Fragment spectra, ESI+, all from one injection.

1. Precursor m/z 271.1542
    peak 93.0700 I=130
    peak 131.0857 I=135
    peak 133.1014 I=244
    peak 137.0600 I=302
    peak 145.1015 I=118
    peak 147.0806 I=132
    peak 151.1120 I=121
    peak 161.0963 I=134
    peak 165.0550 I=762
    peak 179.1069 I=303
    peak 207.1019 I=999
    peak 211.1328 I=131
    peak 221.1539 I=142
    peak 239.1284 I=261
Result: C14H23O5+; most likely C14H22O5 as [M+H]+. No structure assigned. Observed at 9.6 min.
Peaks:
239.1284: C13H19O4+
211.1328: C12H19O3+
207.1019: C12H15O3+
179.1069: C11H15O2+
161.0963: C11H13O+
151.1120: C10H15O+
147.0806: C10H11O+
145.1015: C11H13+
137.0600: C8H9O2+
131.0857: C10H11+
93.0700: C7H9+

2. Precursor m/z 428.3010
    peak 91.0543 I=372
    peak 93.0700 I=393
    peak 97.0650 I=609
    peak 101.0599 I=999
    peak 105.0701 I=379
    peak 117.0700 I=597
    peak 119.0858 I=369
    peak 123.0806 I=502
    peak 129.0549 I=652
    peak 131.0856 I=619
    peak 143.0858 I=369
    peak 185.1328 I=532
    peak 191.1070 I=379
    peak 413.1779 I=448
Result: C23H42NO6+; most likely C23H38O6 as [M+NH4]+. No structure assigned. Observed at 9.6 min.
Peaks:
191.1070: C12H15O2+
185.1328: C14H17+
143.0858: C11H11+
131.0856: C10H11+
129.0549: C6H9O3+
119.0858: C9H11+
117.0700: C9H9+
105.0701: C8H9+
101.0599: C5H9O2+
97.0650: C6H9O+
93.0700: C7H9+
91.0543: C7H7+

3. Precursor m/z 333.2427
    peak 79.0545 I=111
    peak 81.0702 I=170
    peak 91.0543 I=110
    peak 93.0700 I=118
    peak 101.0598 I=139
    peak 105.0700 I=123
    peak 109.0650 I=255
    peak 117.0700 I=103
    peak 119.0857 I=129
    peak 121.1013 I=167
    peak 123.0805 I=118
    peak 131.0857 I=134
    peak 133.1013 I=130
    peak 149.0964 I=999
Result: Composition C21H33O3+; not identified further. Observed at 9.7 min.
Peaks:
149.0964: C10H13O+
131.0857: C10H11+
119.0857: C9H11+
117.0700: C9H9+
109.0650: C7H9O+
105.0700: C8H9+
101.0598: C5H9O2+
93.0700: C7H9+
91.0543: C7H7+
81.0702: C6H9+
79.0545: C6H7+

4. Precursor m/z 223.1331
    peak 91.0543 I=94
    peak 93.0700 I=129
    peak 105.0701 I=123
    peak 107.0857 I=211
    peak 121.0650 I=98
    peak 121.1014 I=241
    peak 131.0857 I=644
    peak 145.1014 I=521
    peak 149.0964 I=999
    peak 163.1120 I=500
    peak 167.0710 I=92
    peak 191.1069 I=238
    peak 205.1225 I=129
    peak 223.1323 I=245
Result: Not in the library, but it fragments like Methyl jasmonate (CCC=CCC1C(=O)CCC1CC(=O)OC) offset by -2.0157 = -H2. (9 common, 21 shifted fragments) That gives C13H18O3 ([M+H]+). Likely change: two fewer hydrogens (one more ring or double bond). The scaffold is a hypothesis. Observed at 9.7 min.
Peaks:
223.1323: C13H19O3+ precursor
205.1225: C13H17O2+
191.1069: C12H15O2+
167.0710: C9H11O3+
163.1120: C11H15O+
149.0964: C10H13O+
145.1014: C11H13+
131.0857: C10H11+
121.0650: C8H9O+
107.0857: C8H11+
105.0701: C8H9+
93.0700: C7H9+
91.0543: C7H7+

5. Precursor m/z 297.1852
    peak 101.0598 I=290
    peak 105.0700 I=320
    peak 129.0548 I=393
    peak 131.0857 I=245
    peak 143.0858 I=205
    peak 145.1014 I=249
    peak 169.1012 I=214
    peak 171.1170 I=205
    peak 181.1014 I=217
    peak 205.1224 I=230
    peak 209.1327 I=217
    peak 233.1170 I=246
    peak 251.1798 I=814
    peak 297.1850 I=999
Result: Composition C20H25O2+; not identified further. Observed at 9.7 min.
Peaks:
297.1850: C20H25O2+ precursor
251.1798: C19H23+
209.1327: C16H17+
205.1224: C13H17O2+
181.1014: C14H13+
171.1170: C13H15+
169.1012: C13H13+
145.1014: C11H13+
143.0858: C11H11+
131.0857: C10H11+
105.0700: C8H9+
101.0598: C5H9O2+

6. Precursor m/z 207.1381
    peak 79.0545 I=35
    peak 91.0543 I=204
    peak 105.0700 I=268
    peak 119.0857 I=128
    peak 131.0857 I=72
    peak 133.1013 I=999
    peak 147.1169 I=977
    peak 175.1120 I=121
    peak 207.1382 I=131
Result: Composition C13H19O2+; not identified further. Observed at 9.7 min.
Peaks:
207.1382: C13H19O2+ precursor
175.1120: C12H15O+
147.1169: C11H15+
131.0857: C10H11+
119.0857: C9H11+
105.0700: C8H9+
91.0543: C7H7+

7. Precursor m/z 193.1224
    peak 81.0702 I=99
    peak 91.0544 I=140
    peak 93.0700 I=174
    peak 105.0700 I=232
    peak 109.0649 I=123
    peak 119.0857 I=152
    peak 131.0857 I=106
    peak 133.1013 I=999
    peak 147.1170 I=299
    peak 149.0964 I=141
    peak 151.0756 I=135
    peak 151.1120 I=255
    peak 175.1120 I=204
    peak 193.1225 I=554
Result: Composition C12H17O2+; not identified further. Observed at 9.7 min.
Peaks:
193.1225: C12H17O2+ precursor
175.1120: C12H15O+
151.1120: C10H15O+
151.0756: C9H11O2+
149.0964: C10H13O+
147.1170: C11H15+
131.0857: C10H11+
119.0857: C9H11+
109.0649: C7H9O+
105.0700: C8H9+
93.0700: C7H9+
91.0544: C7H7+
81.0702: C6H9+

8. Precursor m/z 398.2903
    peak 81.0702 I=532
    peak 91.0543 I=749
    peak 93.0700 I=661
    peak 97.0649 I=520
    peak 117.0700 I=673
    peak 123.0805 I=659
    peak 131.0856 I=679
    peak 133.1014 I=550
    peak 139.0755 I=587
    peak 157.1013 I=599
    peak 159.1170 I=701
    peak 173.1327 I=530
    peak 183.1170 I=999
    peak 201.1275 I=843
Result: Composition C22H40NO5+; not identified further. Observed at 9.7 min.
Peaks:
201.1275: C14H17O+
183.1170: C14H15+
173.1327: C13H17+
159.1170: C12H15+
157.1013: C12H13+
139.0755: C8H11O2+
131.0856: C10H11+
117.0700: C9H9+
97.0649: C6H9O+
93.0700: C7H9+
91.0543: C7H7+
81.0702: C6H9+

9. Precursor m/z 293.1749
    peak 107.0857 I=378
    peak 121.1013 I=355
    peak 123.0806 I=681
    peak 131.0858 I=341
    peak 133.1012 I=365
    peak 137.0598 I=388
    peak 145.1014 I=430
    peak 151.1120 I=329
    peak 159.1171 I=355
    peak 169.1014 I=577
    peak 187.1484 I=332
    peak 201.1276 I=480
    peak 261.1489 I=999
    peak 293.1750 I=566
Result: Composition C17H25O4+; not identified further. Observed at 9.7 min.
Peaks:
293.1750: C17H25O4+ precursor
261.1489: C16H21O3+
201.1276: C14H17O+
187.1484: C14H19+
159.1171: C12H15+
151.1120: C10H15O+
145.1014: C11H13+
137.0598: C8H9O2+
131.0858: C10H11+
107.0857: C8H11+

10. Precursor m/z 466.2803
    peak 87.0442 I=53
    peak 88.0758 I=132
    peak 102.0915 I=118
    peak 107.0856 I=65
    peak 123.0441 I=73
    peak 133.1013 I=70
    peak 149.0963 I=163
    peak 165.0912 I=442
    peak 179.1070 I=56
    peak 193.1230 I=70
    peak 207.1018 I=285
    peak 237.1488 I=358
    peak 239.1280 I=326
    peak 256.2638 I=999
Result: Composition C25H40NO7+; not identified further. Observed at 9.8 min.
Peaks:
256.2638: C16H34NO+
239.1280: C13H19O4+
237.1488: C14H21O3+
207.1018: C12H15O3+
193.1230: C12H17O2+
179.1070: C11H15O2+
165.0912: C10H13O2+
149.0963: C10H13O+
123.0441: C7H7O2+
107.0856: C8H11+
87.0442: C4H7O2+

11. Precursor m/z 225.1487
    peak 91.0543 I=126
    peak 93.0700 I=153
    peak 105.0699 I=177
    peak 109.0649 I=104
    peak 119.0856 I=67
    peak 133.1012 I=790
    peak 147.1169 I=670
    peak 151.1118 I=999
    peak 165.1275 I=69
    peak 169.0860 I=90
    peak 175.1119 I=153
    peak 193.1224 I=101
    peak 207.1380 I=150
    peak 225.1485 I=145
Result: C13H21O3+; most likely C13H20O3 as [M+H]+. No structure assigned. Observed at 9.8 min.
Peaks:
225.1485: C13H21O3+ precursor
207.1380: C13H19O2+
193.1224: C12H17O2+
175.1119: C12H15O+
169.0860: C9H13O3+
165.1275: C11H17O+
151.1118: C10H15O+
147.1169: C11H15+
119.0856: C9H11+
109.0649: C7H9O+
105.0699: C8H9+
93.0700: C7H9+
91.0543: C7H7+
Possible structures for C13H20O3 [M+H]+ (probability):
22% Methyl jasmonate, CCC=CCC1C(=O)CCC1CC(=O)OC
78% not listed

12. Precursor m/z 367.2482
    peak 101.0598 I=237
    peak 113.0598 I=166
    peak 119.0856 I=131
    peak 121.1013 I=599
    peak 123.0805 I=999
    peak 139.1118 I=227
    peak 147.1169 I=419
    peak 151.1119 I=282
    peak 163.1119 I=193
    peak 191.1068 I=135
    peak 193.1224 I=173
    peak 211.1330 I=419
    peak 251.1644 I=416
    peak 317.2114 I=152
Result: Composition C21H35O5+; not identified further. Observed at 9.8 min.
Peaks:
317.2114: C20H29O3+
251.1644: C15H23O3+
211.1330: C12H19O3+
193.1224: C12H17O2+
191.1068: C12H15O2+
163.1119: C11H15O+
151.1119: C10H15O+
147.1169: C11H15+
139.1118: C9H15O+
119.0856: C9H11+
113.0598: C6H9O2+
101.0598: C5H9O2+

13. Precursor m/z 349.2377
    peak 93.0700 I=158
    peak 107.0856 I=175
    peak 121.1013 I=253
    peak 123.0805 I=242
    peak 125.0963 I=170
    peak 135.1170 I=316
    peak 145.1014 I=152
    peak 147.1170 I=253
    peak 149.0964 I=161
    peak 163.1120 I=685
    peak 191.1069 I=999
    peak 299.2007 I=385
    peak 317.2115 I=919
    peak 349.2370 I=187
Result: Composition C21H33O4+; not identified further. Observed at 9.8 min.
Peaks:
349.2370: C21H33O4+ precursor
317.2115: C20H29O3+
299.2007: C20H27O2+
191.1069: C12H15O2+
163.1120: C11H15O+
149.0964: C10H13O+
147.1170: C11H15+
145.1014: C11H13+
135.1170: C10H15+
125.0963: C8H13O+
107.0856: C8H11+
93.0700: C7H9+

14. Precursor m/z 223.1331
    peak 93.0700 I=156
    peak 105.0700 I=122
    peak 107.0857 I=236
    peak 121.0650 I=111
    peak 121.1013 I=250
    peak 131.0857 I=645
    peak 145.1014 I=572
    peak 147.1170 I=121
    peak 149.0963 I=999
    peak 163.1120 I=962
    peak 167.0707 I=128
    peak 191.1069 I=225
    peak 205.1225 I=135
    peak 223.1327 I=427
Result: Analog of Methyl jasmonate (CCC=CCC1C(=O)CCC1CC(=O)OC); mass difference -2.0157, -H2. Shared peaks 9, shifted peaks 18. Formula C13H18O3, [M+H]+. Reads as two fewer hydrogens (one more ring or double bond). The link is tentative. Observed at 9.8 min.
Peaks:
223.1327: C13H19O3+ precursor
205.1225: C13H17O2+
191.1069: C12H15O2+
167.0707: C9H11O3+
163.1120: C11H15O+
149.0963: C10H13O+
147.1170: C11H15+
145.1014: C11H13+
131.0857: C10H11+
121.0650: C8H9O+
107.0857: C8H11+
105.0700: C8H9+
93.0700: C7H9+

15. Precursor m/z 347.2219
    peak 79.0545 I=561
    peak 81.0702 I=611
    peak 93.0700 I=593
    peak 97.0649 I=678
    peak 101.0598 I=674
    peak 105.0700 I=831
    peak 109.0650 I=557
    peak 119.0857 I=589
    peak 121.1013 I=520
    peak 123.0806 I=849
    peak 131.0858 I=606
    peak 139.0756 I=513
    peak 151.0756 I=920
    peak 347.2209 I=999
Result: C21H31O4+; most likely C21H30O4 as [M+H]+. No structure assigned. Observed at 9.8 min.
Peaks:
347.2209: C21H31O4+ precursor
151.0756: C9H11O2+
139.0756: C8H11O2+
131.0858: C10H11+
119.0857: C9H11+
109.0650: C7H9O+
105.0700: C8H9+
101.0598: C5H9O2+
97.0649: C6H9O+
93.0700: C7H9+
81.0702: C6H9+
79.0545: C6H7+

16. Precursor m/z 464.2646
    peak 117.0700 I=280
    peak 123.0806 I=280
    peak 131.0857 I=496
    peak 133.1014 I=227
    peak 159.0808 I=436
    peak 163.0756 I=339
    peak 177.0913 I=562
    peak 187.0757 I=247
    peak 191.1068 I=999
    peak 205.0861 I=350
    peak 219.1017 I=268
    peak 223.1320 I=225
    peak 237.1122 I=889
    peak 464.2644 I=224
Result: C25H38NO7+; most likely C25H34O7 as [M+NH4]+. No structure assigned. Observed at 9.8 min.
Peaks:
464.2644: C25H38NO7+ precursor
237.1122: C13H17O4+
219.1017: C13H15O3+
205.0861: C12H13O3+
191.1068: C12H15O2+
187.0757: C12H11O2+
177.0913: C11H13O2+
163.0756: C10H11O2+
159.0808: C11H11O+
131.0857: C10H11+
117.0700: C9H9+

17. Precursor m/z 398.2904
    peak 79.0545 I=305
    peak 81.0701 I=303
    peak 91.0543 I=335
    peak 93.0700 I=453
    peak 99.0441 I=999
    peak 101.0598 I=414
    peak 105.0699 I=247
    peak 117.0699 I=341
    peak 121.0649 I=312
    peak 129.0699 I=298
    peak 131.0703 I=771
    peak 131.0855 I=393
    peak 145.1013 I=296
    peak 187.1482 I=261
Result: C22H40NO5+; most likely C22H36O5 as [M+NH4]+. No structure assigned. Observed at 9.8 min.
Peaks:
187.1482: C14H19+
145.1013: C11H13+
131.0855: C10H11+
131.0703: C6H11O3+
129.0699: C10H9+
121.0649: C8H9O+
117.0699: C9H9+
105.0699: C8H9+
101.0598: C5H9O2+
99.0441: C5H7O2+
93.0700: C7H9+
91.0543: C7H7+
81.0701: C6H9+
79.0545: C6H7+

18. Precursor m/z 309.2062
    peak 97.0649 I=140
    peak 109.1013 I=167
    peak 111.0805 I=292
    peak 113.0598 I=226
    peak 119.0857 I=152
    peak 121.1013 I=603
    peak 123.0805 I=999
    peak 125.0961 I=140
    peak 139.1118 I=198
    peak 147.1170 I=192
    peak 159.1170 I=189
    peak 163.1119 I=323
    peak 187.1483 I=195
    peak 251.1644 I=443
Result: Composition C18H29O4+; not identified further. Observed at 9.9 min.
Peaks:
251.1644: C15H23O3+
187.1483: C14H19+
163.1119: C11H15O+
159.1170: C12H15+
147.1170: C11H15+
139.1118: C9H15O+
125.0961: C8H13O+
119.0857: C9H11+
113.0598: C6H9O2+
111.0805: C7H11O+
109.1013: C8H13+
97.0649: C6H9O+

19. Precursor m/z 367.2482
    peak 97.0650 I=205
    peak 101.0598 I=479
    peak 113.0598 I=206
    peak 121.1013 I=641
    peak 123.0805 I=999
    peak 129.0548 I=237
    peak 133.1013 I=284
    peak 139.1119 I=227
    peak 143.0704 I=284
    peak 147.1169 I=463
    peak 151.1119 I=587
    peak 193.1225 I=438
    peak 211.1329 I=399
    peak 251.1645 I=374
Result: Composition C21H35O5+; not identified further. Observed at 9.9 min.
Peaks:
251.1645: C15H23O3+
211.1329: C12H19O3+
193.1225: C12H17O2+
151.1119: C10H15O+
147.1169: C11H15+
143.0704: C7H11O3+
139.1119: C9H15O+
129.0548: C6H9O3+
113.0598: C6H9O2+
101.0598: C5H9O2+
97.0650: C6H9O+

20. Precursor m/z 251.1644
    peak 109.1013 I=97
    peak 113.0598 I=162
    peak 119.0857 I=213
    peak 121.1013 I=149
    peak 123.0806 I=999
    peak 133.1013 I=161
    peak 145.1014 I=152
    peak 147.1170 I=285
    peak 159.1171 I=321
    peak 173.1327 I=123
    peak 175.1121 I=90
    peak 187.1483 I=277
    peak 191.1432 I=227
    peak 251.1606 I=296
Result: Composition C15H23O3+; not identified further. Co-elutes with scan 18, which gives this ion as a fragment: possibly formed in the source. Observed at 9.9 min.
Peaks:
191.1432: C13H19O+
187.1483: C14H19+
175.1121: C12H15O+
173.1327: C13H17+
159.1171: C12H15+
147.1170: C11H15+
145.1014: C11H13+
119.0857: C9H11+
113.0598: C6H9O2+
109.1013: C8H13+

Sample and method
Source: Pseudo-nitzschia cuspidata
Mass spectrometer: Q Exactive
Method: Q Exactive
Treatment: jasmonic acid
Data set: 220420 PcuspJA EnvMetabOrbi
MassIVE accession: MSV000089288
